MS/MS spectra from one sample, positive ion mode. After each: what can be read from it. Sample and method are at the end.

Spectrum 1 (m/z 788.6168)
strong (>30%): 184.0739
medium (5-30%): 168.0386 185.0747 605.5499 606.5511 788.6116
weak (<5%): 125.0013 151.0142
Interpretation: phosphatidylcholine; PC 36:1; C44H86NO8P; [M+H]+. It comes off at 475 s.
Peak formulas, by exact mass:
- m/z 184.0739 C5H15NO4P+
- m/z 605.5499 C39H73O4+
- m/z 606.5511 C38H72NO4+
- m/z 788.6116 C44H87NO8P+ precursor

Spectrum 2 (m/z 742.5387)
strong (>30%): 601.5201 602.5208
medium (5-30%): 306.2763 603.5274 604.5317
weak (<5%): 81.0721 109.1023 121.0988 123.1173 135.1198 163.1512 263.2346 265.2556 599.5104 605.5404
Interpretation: Lipid: PE 36:3 (C41H76NO8P, [M+H]+). It comes off at 596 s.
Peak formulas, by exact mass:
- m/z 109.1023 C8H13+
- m/z 601.5201 C39H69O4+
- m/z 604.5317 C38H70NO4+

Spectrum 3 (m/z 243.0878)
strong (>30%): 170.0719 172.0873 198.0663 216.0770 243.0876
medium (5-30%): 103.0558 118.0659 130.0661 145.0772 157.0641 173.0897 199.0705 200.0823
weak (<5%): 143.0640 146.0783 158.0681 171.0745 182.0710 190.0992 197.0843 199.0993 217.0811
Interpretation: [M+H]+ of lumichrome (C12H10N4O2); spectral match. Cc1cc2nc3nc(O)nc(O)c3nc2cc1C. Compound class: Organoheterocyclic compounds / Pteridines and derivatives. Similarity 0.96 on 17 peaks. It comes off at 238 s.
Peak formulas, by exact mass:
- m/z 118.0659 C8H8N+
- m/z 130.0661 C9H8N+
- m/z 145.0772 C9H9N2+
- m/z 170.0719 C10H8N3+
- m/z 172.0873 C10H10N3+
- m/z 197.0843 C11H9N4+
- m/z 198.0663 C11H8N3O+
- m/z 199.0993 C11H11N4+
- m/z 200.0823 C11H10N3O+
- m/z 216.0770 C11H10N3O2+
- m/z 243.0876 C12H11N4O2+ precursor

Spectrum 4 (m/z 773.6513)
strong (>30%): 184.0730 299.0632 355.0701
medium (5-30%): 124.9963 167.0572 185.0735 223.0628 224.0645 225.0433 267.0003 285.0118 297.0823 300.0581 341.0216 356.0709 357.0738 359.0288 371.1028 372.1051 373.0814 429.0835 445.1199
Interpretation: SM 39:1;O2, C44H89N2O6P, [M+H]+; sphingomyelin by its class-specific fragments. It comes off at 628 s.

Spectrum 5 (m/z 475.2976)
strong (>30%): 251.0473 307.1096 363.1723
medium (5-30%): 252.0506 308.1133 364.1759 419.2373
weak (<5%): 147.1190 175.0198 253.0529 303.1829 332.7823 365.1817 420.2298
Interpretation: Ion C28H44O4P+, likely [M+H]+ of C28H43O4P; structure open. Class: Organic phosphoric acids and derivatives. (p = 0.90). It comes off at 490 s.
Peak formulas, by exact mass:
- m/z 251.0473 C12H12O4P+
- m/z 307.1096 C16H20O4P+
- m/z 363.1723 C20H28O4P+
- m/z 419.2373 C24H36O4P+
Candidates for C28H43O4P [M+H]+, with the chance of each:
- bis(2,4-ditert-butylphenyl) hydrogen phosphate, CC(C)(C)c1ccc(OP(=O)(O)Oc2ccc(C(C)(C)C)cc2C(C)(C)C)c(C(C)(C)C)c1 0.30
- bis(2,6-ditert-butylphenyl) hydrogen phosphate, CC(C)(C)c1cccc(C(C)(C)C)c1OP(=O)(O)Oc1c(C(C)(C)C)cccc1C(C)(C)C 0.07
- CC(C)(C)CC(C)(C)c1ccc(OP(=O)(O)Oc2ccc(C(C)(C)CC(C)(C)C)cc2)cc1 0.04
- bis(3,5-ditert-butylphenyl) hydrogen phosphate, CC(C)(C)c1cc(OP(=O)(O)Oc2cc(C(C)(C)C)cc(C(C)(C)C)c2)cc(C(C)(C)C)c1 0.03
- not listed 0.56

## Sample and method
Source given for the study: food metagenome
MS platform: maXis
Preparation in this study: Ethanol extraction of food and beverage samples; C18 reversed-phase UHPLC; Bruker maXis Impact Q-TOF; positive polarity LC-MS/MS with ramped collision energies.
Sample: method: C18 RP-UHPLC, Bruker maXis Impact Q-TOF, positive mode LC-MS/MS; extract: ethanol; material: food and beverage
Data set: Global Foodomics dataset 3500
Tags: food
